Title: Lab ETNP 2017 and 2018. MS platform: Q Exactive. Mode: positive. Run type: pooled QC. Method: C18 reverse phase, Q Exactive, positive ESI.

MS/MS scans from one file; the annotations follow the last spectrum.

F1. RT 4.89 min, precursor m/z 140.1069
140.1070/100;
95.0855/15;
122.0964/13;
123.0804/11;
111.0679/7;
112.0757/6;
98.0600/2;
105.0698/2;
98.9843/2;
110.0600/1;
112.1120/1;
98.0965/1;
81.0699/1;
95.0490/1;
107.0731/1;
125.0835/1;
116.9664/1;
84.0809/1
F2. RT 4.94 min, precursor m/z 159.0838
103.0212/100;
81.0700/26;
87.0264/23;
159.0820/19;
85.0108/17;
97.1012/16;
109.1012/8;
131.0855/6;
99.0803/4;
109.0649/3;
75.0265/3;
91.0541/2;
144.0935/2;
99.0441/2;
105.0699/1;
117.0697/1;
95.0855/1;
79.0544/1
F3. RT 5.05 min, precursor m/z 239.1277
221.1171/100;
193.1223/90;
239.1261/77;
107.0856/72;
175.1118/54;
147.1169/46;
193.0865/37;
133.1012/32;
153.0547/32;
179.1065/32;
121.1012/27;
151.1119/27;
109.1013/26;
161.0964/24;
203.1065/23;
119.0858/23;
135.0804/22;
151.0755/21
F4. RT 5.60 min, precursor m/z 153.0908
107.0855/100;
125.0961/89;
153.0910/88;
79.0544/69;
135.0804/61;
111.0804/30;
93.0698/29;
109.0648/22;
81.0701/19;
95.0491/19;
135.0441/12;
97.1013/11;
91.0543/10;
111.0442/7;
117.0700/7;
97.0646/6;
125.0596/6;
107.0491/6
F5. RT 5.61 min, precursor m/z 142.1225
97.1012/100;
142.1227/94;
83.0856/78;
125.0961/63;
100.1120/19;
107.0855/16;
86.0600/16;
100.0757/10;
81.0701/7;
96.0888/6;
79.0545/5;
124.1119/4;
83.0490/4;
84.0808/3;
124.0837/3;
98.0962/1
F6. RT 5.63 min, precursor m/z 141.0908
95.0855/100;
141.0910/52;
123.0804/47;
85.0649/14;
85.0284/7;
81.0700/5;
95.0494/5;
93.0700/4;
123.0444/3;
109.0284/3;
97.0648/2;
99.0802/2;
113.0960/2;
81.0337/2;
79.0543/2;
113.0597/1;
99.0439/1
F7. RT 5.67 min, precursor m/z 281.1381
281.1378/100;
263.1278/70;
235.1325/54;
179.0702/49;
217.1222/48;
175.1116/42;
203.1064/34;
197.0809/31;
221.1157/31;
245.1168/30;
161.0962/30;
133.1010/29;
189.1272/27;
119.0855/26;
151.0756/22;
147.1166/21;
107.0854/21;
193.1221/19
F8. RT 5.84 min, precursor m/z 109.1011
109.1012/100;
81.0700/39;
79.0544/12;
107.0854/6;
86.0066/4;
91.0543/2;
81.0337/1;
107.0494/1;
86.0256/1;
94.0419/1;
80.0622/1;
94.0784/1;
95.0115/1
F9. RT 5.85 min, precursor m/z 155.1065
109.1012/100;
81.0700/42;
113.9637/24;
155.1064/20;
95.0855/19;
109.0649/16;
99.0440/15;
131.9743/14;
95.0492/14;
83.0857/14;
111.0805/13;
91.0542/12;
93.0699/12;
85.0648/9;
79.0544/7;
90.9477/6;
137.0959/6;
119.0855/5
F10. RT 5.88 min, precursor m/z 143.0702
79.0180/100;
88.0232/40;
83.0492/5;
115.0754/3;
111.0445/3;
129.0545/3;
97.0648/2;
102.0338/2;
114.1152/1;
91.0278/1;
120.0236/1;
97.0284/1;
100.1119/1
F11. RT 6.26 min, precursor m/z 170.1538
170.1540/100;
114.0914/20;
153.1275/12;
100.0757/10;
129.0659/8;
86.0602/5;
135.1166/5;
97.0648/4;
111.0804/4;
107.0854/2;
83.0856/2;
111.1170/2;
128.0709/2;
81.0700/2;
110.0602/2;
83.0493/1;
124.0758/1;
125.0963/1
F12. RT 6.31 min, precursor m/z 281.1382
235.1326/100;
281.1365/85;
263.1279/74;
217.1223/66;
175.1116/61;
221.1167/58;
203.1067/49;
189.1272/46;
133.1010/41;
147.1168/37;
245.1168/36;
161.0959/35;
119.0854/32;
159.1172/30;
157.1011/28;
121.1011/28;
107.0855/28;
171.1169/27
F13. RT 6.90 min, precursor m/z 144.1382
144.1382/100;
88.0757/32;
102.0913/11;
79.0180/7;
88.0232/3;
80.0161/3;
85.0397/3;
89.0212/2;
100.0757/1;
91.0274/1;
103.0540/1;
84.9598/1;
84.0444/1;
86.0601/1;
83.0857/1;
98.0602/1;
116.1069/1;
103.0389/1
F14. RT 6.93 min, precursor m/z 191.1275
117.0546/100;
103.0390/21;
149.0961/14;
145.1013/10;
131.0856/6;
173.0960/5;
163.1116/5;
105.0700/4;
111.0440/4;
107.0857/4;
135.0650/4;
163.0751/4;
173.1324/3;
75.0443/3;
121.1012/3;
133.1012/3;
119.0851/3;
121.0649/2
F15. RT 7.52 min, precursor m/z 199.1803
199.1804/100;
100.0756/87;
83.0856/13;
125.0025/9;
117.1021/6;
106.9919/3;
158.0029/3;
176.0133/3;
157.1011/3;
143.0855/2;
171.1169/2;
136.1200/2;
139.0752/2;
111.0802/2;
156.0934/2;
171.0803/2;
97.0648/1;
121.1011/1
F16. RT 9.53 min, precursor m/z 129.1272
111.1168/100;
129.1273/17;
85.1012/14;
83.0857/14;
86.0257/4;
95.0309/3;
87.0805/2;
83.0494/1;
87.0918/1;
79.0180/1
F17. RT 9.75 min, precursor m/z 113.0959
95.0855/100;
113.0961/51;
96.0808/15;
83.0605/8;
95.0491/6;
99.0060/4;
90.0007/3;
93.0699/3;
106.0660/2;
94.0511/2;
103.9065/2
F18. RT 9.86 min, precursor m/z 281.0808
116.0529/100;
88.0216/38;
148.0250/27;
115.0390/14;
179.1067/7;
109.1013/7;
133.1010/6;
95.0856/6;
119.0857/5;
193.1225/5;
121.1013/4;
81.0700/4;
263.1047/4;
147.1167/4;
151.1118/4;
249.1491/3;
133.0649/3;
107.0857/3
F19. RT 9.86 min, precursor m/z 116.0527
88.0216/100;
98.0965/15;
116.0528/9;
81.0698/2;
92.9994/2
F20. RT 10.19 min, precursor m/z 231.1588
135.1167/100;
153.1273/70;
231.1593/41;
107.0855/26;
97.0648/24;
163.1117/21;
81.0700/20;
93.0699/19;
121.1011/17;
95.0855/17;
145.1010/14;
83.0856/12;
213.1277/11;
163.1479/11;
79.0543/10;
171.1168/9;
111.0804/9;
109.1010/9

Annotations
F1 (140.1069): Composition C8H14NO+; not identified further. Confidence 0.99.
F2 (159.0838): Composition C8H15OS+; not identified further.
F3 (239.1277): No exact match. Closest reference: a known compound, CC(C(=O)O)=C1CCC2(C)CCC(=O)C(C)C2C1=O ([M+H]+ 265.1434), shifted by -26.0157 (-C2H2). Likely C13H18O4, observed as [M+H]+. The link is tentative.
F4 (153.0908): Composition C9H13O2+; not identified further. May be an in-source fragment.
F5 (142.1225): Composition C8H16NO+; not identified further. Confidence 1.00.
F6 (141.0908): Ion C8H13O2+, likely [M+H]+ of C8H12O2; structure open.
F7 (281.1381): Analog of Terrecyclic Acid (C=C1C(=O)CC2C3CCC(C(=O)O)C12CC3(C)C); mass difference +31.9898, +O2. Formula C15H20O5, [M+H]+. The link is tentative.
F8 (109.1011): Composition C8H13+; not identified further. Confidence 1.00.
F9 (155.1065): Composition C9H15O2+; not identified further. Confidence 1.00.
F10 (143.0702): Composition C7H11O3+; not identified further. May be an in-source fragment.
F11 (170.1538): Composition C10H20NO+; not identified further.
F12 (281.1382): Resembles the [M+H]+ spectrum of Terrecyclic Acid (C=C1C(=O)CC2C3CCC(C(=O)O)C12CC3(C)C, m/z 249.1485); the precursor differs by +O2. So [M+H]+ of C15H20O5. Treat the relationship as a lead only.
F13 (144.1382): Ion C8H18NO+, likely [M+H]+ of C8H17NO; structure open. Likely class: Fatty Acyls.
Structure candidates for C8H17NO [M+H]+, most likely first: Octanamide, CCCCCCCC(N)=O: 50%; something else: 50%
F14 (191.1275): Ion C9H19O4+, likely [M+H]+ of C9H18O4; structure open.
F15 (199.1803): Ion C11H23N2O+, likely [M+H]+ of C11H22N2O; structure open.
F16 (129.1272): Ion C8H17O+, likely [M+H]+ of C8H16O; structure open.
F17 (113.0959): Ion C7H13O+, likely [M+H]+ of C7H12O; structure open. Likely class: Organooxygen compounds. Confidence 0.97.
Structure candidates for C7H12O [M+H]+, most likely first: 2-methylcyclohexanone, CC1CCCCC1=O: 33%; 4-Heptenal, CCC=CCCC=O: 5%; 5-Methyl-5-hexen-2-one, C=C(C)CCC(C)=O: 5%; 5-Hepten-2-one, CC=CCCC(C)=O: 5%; 4-methylcyclohexanone, CC1CCC(=O)CC1: 4%; something else: 48%
F18 (281.0808): Ion C10H21N2OS3+, likely [M+H]+ of C10H20N2OS3; structure open.
Structure candidates for C10H20N2OS3 [M+H]+, most likely first: S-(diethylcarbamothioylsulfanyl) N,N-diethylcarbamothioate, CCN(CC)C(=O)SSC(=S)N(CC)CC: 27%; something else: 73%
F19 (116.0527): Ion C5H10NS+, likely [M+H]+ of C5H9NS; structure open.
F20 (231.1588): Composition C12H23O4+; not identified further.
